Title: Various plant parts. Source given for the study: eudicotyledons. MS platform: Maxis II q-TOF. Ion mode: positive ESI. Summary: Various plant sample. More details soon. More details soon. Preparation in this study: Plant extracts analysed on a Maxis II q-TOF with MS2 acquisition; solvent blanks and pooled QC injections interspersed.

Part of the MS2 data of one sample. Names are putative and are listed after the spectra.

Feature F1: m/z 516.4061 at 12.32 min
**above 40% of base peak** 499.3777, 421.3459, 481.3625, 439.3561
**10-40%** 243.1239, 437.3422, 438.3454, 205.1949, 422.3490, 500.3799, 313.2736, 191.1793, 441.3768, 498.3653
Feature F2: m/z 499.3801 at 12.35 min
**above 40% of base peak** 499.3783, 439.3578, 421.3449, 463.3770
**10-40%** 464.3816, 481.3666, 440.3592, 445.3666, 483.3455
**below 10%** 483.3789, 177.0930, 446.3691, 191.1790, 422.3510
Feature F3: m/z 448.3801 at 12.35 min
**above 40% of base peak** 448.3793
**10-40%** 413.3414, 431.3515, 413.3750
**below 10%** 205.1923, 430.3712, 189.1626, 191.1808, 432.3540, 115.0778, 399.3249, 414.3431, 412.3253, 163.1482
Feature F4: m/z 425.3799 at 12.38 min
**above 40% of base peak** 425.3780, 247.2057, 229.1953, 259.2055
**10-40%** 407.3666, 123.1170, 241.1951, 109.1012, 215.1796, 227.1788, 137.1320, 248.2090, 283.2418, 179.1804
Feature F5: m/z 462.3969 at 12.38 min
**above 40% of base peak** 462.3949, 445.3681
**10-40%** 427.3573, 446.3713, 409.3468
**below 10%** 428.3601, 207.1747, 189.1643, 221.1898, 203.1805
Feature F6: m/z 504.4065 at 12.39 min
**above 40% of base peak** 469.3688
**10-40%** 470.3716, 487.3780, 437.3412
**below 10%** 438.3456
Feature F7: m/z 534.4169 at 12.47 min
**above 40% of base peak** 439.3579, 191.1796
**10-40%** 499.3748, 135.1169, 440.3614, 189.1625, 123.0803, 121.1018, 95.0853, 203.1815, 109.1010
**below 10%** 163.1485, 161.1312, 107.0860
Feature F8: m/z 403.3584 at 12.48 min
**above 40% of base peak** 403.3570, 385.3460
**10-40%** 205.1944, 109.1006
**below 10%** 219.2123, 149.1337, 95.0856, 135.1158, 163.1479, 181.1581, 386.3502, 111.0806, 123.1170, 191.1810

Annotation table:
F1 (516.4061): Likely formula C32H50O4 ([M+NH4]+, ion C32H54NO4+). (p = 0.94).
Peaks:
  499.3777 = C32H51O4+
  439.3561 = C30H47O2+
  437.3422 = C30H45O2+
  421.3459 = C30H45O+
  313.2736 = C19H37O3+
  243.1239 = C15H17NO2+•
  205.1949 = C15H25+
F2 (499.3801): The ion is C32H51O4+. (p = 0.97).
Peaks:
  499.3783 = precursor
  483.3455 = C31H47O4+
  481.3666 = C32H49O3+
  445.3666 = C29H49O3+
  439.3578 = C30H47O2+
  421.3449 = C30H45O+
F3 (448.3801): The ion is C28H50NO3+. (p = 0.99).
Peaks:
  448.3793 = precursor
  431.3515 = C28H47O3+
  413.3414 = C28H45O2+
  399.3249 = C27H43O2+
F4 (425.3799): The ion is C30H49O+.
Peaks:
  425.3780 = precursor
  407.3666 = C30H47+
  283.2418 = C21H31+
  259.2055 = C18H27O+
  247.2057 = C17H27O+
  241.1951 = C18H25+
  229.1953 = C17H25+
  227.1788 = C17H23+
  215.1796 = C16H23+
  179.1804 = C13H23+
  137.1320 = C10H17+
  109.1012 = C8H13+
F5 (462.3969): The ion is C29H52NO3+. (p = 1.00).
Peaks:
  462.3949 = precursor
  445.3681 = C29H49O3+
  427.3573 = C29H47O2+
  409.3468 = C29H45O+
  221.1898 = C15H25O+
  207.1747 = C14H23O+
F6 (504.4065): Likely formula C31H50O4 ([M+NH4]+, ion C31H54NO4+).
Peaks:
  487.3780 = C31H51O4+
  469.3688 = C31H49O3+
  437.3412 = C30H45O2+
F7 (534.4169): Likely formula C32H52O5 ([M+NH4]+, ion C32H56NO5+). Likely class: Prenol lipids.
Peaks:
  439.3579 = C30H47O2+
  123.0803 = C8H11O+
  109.1010 = C8H13+
  107.0860 = C8H11+
  95.0853 = C7H11+
F8 (403.3584): The ion is C27H47O2+.
Peaks:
  403.3570 = precursor
  385.3460 = C27H45O+
  205.1944 = C15H25+
  181.1581 = C12H21O+
  111.0806 = C7H11O+
  109.1006 = C8H13+
  95.0856 = C7H11+
